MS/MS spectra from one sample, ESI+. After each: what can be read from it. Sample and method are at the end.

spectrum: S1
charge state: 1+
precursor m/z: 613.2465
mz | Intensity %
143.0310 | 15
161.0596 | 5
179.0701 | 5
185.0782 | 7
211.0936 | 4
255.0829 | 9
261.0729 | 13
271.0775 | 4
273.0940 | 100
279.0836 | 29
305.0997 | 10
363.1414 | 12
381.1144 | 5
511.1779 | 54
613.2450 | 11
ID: Ion C27H42NaO14+, likely [M+Na]+ of C27H42O14; structure open. Likely class: Prenol lipids. (p = 0.98). RT = 400 s.
Peaks: 613.2450 = C27H42NaO14+ precursor; 511.1779 = C22H32NaO12+; 363.1414 = C17H24NaO7+; 305.0997 = C14H18NaO6+; 279.0836 = C12H16NaO6+; 273.0940 = C10H18NaO7+; 261.0729 = C12H14NaO5+; 211.0936 = C9H16NaO4+; 185.0782 = C7H14NaO4+; 143.0310 = C4H8NaO4+

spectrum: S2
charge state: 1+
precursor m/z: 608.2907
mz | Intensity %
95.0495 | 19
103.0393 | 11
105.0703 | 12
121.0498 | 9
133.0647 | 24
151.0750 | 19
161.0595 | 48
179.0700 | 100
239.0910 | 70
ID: Composition C27H46NO14+; not identified further. Likely class: Prenol lipids. (p = 0.98). RT = 400 s.
Peaks: 239.0910 = C12H15O5+; 151.0750 = C9H11O2+; 133.0647 = C9H9O+; 121.0498 = C4H9O4+; 105.0703 = C8H9+; 103.0393 = C4H7O3+; 95.0495 = C6H7O+

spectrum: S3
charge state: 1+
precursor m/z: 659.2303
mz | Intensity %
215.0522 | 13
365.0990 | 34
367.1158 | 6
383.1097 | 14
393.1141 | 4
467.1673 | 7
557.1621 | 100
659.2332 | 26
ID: Ion C31H40NaO14+, likely [M+Na]+ of C31H40O14; structure open. (p = 0.99). RT = 401 s.
Peaks: 659.2332 = C31H40NaO14+ precursor; 557.1621 = C26H30NaO12+; 467.1673 = C24H28NaO8+; 383.1097 = C19H20NaO7+; 367.1158 = C19H20NaO6+; 365.0990 = C19H18NaO6+; 215.0522 = C7H12NaO6+

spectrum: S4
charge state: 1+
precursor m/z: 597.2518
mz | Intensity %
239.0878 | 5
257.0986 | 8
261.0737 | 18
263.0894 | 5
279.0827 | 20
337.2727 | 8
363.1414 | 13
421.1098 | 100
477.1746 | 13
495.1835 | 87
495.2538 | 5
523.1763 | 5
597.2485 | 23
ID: Ion C27H42NaO13+, likely [M+Na]+ of C27H42O13; structure open. Likely class: Prenol lipids. (p = 0.96). RT = 402 s.
Peaks: 597.2485 = C27H42NaO13+ precursor; 495.1835 = C22H32NaO11+; 421.1098 = C18H22NaO10+; 363.1414 = C17H24NaO7+; 337.2727 = C19H38NaO3+; 263.0894 = C12H16NaO5+; 261.0737 = C12H14NaO5+

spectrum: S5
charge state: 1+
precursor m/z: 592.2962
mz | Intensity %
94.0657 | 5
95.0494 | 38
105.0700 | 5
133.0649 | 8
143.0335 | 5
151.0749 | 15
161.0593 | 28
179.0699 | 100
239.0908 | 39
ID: Composition C27H46NO13+; not identified further. (p = 0.99). RT = 402 s.
Peaks: 239.0908 = C12H15O5+; 151.0749 = C9H11O2+; 143.0335 = C6H7O4+; 133.0649 = C9H9O+; 105.0700 = C8H9+; 95.0494 = C6H7O+

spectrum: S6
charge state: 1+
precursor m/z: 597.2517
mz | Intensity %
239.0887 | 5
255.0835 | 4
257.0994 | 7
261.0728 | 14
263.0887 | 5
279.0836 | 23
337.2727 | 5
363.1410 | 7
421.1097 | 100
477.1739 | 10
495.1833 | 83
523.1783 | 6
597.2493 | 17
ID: Ion C27H42NaO13+, likely [M+Na]+ of C27H42O13; structure open. Likely class: Prenol lipids. (p = 0.97). RT = 403 s.
Peaks: 597.2493 = C27H42NaO13+ precursor; 523.1783 = C23H32NaO12+ (C4H10O lost); 495.1833 = C22H32NaO11+; 477.1739 = C22H30NaO10+; 421.1097 = C18H22NaO10+; 363.1410 = C17H24NaO7+; 337.2727 = C19H38NaO3+; 279.0836 = C12H16NaO6+; 263.0887 = C12H16NaO5+; 261.0728 = C12H14NaO5+; 257.0994 = C10H18NaO6+; 255.0835 = C10H16NaO6+; 239.0887 = C10H16NaO5+

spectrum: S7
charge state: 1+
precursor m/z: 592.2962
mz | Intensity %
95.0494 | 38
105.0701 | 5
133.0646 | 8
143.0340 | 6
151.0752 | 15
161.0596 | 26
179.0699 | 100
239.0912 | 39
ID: Composition C27H46NO13+; not identified further. (p = 0.99). RT = 404 s.
Peaks: 239.0912 = C12H15O5+; 151.0752 = C9H11O2+; 143.0340 = C6H7O4+; 133.0646 = C9H9O+; 105.0701 = C8H9+; 95.0494 = C6H7O+

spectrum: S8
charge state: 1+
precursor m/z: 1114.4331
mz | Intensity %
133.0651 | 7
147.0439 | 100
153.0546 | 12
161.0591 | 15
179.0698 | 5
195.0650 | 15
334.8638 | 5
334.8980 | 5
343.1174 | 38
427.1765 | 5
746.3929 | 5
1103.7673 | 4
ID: Unassigned. RT = 404 s

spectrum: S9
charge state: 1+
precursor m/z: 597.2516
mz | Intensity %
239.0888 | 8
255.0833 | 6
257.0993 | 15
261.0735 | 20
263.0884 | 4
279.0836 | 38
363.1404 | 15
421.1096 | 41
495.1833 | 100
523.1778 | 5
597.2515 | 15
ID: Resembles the [M+Na]+ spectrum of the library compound (CC(=O)OCC1(O)C(O)CC2C(COC3OC(CO)C(O)C(O)C3O)=COC(OC(=O)CC(C)C)C21, m/z 543.2048); the precursor differs by +C4H6. (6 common, 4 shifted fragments) Formula C27H42O13, [M+Na]+. The formula is firmer than the structure. RT = 405 s.
Peaks: 597.2515 = C27H42NaO13+ precursor; 495.1833 = C22H32NaO11+; 279.0836 = C12H16NaO6+; 263.0884 = C12H16NaO5+; 261.0735 = C12H14NaO5+; 257.0993 = C10H18NaO6+; 255.0833 = C10H16NaO6+; 239.0888 = C10H16NaO5+

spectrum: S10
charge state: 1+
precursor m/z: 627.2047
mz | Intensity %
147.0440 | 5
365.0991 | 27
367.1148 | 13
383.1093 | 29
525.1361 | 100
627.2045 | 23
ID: Ion C30H36NaO13+, likely [M+Na]+ of C30H36O13; structure open. Likely class: Prenol lipids. (p = 0.99). RT = 405 s.
Peaks: 627.2045 = C30H36NaO13+ precursor; 525.1361 = C25H26NaO11+; 383.1093 = C19H20NaO7+; 367.1148 = C19H20NaO6+; 365.0991 = C19H18NaO6+; 147.0440 = C9H7O2+

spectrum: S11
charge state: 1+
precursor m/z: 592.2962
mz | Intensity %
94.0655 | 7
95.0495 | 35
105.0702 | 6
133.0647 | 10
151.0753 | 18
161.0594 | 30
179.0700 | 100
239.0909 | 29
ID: Composition C27H46NO13+; not identified further. (p = 0.99). RT = 405 s.
Peaks: 239.0909 = C12H15O5+; 151.0753 = C9H11O2+; 133.0647 = C9H9O+; 105.0702 = C8H9+; 95.0495 = C6H7O+

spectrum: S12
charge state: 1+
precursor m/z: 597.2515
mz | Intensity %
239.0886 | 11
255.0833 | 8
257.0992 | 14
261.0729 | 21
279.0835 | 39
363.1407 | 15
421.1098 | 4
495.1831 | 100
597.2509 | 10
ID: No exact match. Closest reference: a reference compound, CC(=O)OCC1(O)C(O)CC2C(COC3OC(CO)C(O)C(O)C3O)=COC(OC(=O)CC(C)C)C21 ([M+Na]+ 543.2048), shifted by +54.0470 (+C4H6). (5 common, 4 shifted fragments) Formula C27H42O13, [M+Na]+. The formula is firmer than the structure. RT = 406 s.
Peaks: 597.2509 = C27H42NaO13+ precursor; 495.1831 = C22H32NaO11+; 363.1407 = C17H24NaO7+; 279.0835 = C12H16NaO6+; 261.0729 = C12H14NaO5+; 257.0992 = C10H18NaO6+; 255.0833 = C10H16NaO6+; 239.0886 = C10H16NaO5+

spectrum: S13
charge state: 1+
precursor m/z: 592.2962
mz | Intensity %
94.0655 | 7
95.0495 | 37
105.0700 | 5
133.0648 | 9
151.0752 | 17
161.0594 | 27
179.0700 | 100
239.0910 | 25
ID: Composition C27H46NO13+; not identified further. (p = 0.99). RT = 406 s.
Peaks: 239.0910 = C12H15O5+; 151.0752 = C9H11O2+; 133.0648 = C9H9O+; 105.0700 = C8H9+; 95.0495 = C6H7O+

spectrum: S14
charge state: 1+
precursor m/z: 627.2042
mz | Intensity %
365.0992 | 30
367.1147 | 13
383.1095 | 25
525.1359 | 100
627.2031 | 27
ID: Ion C30H36NaO13+, likely [M+Na]+ of C30H36O13; structure open. Likely class: Prenol lipids. (p = 0.99). RT = 406 s.
Peaks: 627.2031 = C30H36NaO13+ precursor; 525.1359 = C25H26NaO11+; 383.1095 = C19H20NaO7+; 367.1147 = C19H20NaO6+; 365.0992 = C19H18NaO6+

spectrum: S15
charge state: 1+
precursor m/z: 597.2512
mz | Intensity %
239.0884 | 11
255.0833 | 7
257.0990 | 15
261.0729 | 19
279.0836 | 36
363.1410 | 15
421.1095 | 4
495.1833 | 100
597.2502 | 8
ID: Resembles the [M+Na]+ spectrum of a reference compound (CC(=O)OCC1(O)C(O)CC2C(COC3OC(CO)C(O)C(O)C3O)=COC(OC(=O)CC(C)C)C21, m/z 543.2048); the precursor differs by +C4H6. 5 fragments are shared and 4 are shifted. Formula C27H42O13, [M+Na]+. The link is tentative. RT = 407 s.
Peaks: 597.2502 = C27H42NaO13+ precursor; 495.1833 = C22H32NaO11+; 363.1410 = C17H24NaO7+; 279.0836 = C12H16NaO6+; 261.0729 = C12H14NaO5+; 257.0990 = C10H18NaO6+; 255.0833 = C10H16NaO6+; 239.0884 = C10H16NaO5+

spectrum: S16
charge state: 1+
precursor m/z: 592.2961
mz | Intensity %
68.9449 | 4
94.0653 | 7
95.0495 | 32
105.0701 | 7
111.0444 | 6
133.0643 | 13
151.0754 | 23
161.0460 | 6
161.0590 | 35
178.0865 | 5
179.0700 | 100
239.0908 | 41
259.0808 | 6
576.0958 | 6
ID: Composition C27H46NO13+; not identified further. (p = 0.99). RT = 408 s.
Peaks: 259.0808 = C11H15O7+; 239.0908 = C12H15O5+; 178.0865 = C10H12NO2+; 151.0754 = C9H11O2+; 133.0643 = C9H9O+; 111.0444 = C6H7O2+; 105.0701 = C8H9+; 95.0495 = C6H7O+

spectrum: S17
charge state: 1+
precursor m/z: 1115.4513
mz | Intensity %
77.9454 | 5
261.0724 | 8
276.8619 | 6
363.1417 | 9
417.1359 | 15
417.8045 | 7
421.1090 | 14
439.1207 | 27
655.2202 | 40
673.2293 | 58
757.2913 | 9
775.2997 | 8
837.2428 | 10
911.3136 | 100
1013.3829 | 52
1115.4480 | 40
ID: No confident match or formula. RT = 409 s

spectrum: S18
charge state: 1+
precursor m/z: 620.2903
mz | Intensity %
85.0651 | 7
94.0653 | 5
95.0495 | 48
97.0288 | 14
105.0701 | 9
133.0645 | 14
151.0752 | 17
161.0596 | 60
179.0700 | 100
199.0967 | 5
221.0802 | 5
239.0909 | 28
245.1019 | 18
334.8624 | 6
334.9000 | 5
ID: Ion C28H46NO14+, likely [M+NH4]+ of C28H42O14; structure open. Likely class: Prenol lipids. (p = 0.98). RT = 410 s.
Peaks: 245.1019 = C11H17O6+; 239.0909 = C12H15O5+; 221.0802 = C12H13O4+; 199.0967 = C10H15O4+; 151.0752 = C9H11O2+; 133.0645 = C9H9O+; 105.0701 = C8H9+; 97.0288 = C5H5O2+; 95.0495 = C6H7O+; 85.0651 = C5H9O+

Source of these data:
Species: Viburnum dentatum
MS platform: Orbitrap Fusion
Study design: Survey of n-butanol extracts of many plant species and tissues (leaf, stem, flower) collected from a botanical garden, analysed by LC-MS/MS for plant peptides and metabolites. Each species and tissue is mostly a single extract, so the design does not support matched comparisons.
Setting: botanical garden, adult live plants
Material: leaf
Study: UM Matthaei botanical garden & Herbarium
